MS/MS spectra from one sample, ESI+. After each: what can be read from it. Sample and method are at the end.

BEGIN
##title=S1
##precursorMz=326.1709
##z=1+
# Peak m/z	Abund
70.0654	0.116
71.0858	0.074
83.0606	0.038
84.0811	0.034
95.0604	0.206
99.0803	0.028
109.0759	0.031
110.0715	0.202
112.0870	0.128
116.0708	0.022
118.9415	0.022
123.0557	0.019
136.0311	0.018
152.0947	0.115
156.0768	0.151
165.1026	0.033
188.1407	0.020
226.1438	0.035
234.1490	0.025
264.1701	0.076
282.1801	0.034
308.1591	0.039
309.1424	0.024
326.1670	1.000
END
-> Unassigned. RT 1.3 min.

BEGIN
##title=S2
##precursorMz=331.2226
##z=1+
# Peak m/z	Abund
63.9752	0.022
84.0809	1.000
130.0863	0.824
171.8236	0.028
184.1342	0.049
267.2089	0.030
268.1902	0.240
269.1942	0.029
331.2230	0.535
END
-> Ion C16H31N2O5+, likely [M+H]+ of C16H30N2O5; structure open. RT 1.3 min.
Structure candidates for C16H30N2O5 [M+H]+, most likely first: NC(CCCCNC(=O)CCCCCCCCC(=O)O)C(=O)O (in silico) (12%) | NCCCCC(NC(=O)CCCCCCCCC(=O)O)C(=O)O (in silico) (7%) | not listed (81%)
Peak formulas, by exact mass: 331.2230 C16H31N2O5+ precursor | 268.1902 C15H26NO3+ (loss of CH5NO2) | 184.1342 C10H18NO2+ (loss of C6H13NO3) | 130.0863 C6H12NO2+ | 84.0809 C5H10N+

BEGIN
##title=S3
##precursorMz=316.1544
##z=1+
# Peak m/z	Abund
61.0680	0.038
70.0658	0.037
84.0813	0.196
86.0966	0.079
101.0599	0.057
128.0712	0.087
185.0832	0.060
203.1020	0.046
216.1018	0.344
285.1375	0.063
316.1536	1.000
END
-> Composition C18H22NO4+; not identified further. RT 1.3 min.
Peak formulas, by exact mass: 316.1536 C18H22NO4+ precursor | 216.1018 C13H14NO2+ (loss of C5H8O2) | 185.0832 C12H11NO+• | 128.0712 C6H10NO2+ (loss of C12H12O2) | 101.0599 C5H9O2+ | 86.0966 C5H12N+ | 84.0813 C5H10N+ | 70.0658 C4H8N+

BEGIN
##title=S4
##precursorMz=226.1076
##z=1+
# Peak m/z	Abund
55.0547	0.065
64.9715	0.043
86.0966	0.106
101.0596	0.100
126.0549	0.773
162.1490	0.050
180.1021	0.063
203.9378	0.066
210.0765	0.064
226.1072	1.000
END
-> Ion C11H16NO4+, likely [M+H]+ of C11H15NO4; structure open. RT 1.4 min.
Structure candidates for C11H15NO4 [M+H]+, most likely first: 5-(3-hydroxy-2-methyl-4-oxo-1-pyridinyl)pentanoic acid, Cc1c(O)c(=O)ccn1CCCCC(=O)O (7%) | Cc1cc(O)cc(=O)n1CCCCC(=O)O (in silico) (6%) | CC1=CN(C2CCC(CO)O2)C(=O)CC1=O (4%) | not listed (83%)
Peak formulas, by exact mass: 226.1072 C11H16NO4+ precursor | 210.0765 C10H12NO4+ (loss of CH4) | 180.1021 C10H14NO2+ (loss of CH2O2) | 126.0549 C6H8NO2+ (loss of C5H8O2) | 101.0596 C5H9O2+ (loss of C6H7NO2) | 86.0966 C5H12N+ (loss of C6H4O4) | 55.0547 C4H7+ (loss of C7H9NO4)

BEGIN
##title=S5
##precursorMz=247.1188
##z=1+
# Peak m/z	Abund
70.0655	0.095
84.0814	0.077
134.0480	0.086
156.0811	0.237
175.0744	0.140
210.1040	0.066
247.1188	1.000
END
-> The ion is best explained as C12H15N4O2+. RT 1.4 min.
Peak formulas, by exact mass: 247.1188 C12H15N4O2+ precursor | 156.0811 C11H10N+ (loss of CH5N3O2) | 134.0480 C7H6N2O+• | 84.0814 C5H10N+ (loss of C7H5N3O2) | 70.0655 C4H8N+ (loss of C8H7N3O2)

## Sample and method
Source: Mus musculus
Mass spectrometer: Q Exactive
Study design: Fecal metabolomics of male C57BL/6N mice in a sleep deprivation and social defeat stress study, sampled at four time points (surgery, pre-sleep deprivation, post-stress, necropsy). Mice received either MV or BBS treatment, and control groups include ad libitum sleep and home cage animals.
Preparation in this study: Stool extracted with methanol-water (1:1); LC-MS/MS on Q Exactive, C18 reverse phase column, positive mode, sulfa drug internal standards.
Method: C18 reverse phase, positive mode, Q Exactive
Latitude and longitude as deposited: 42.06 N, 87.67 W
Treatment: MV
Sleep: sleep deprivation
Material: stool
Time: pre sleep deprivation
Extract: methanol-water (1:1)
Strain: C57BL/6N
Study: ONR Primary - Stool
Accession: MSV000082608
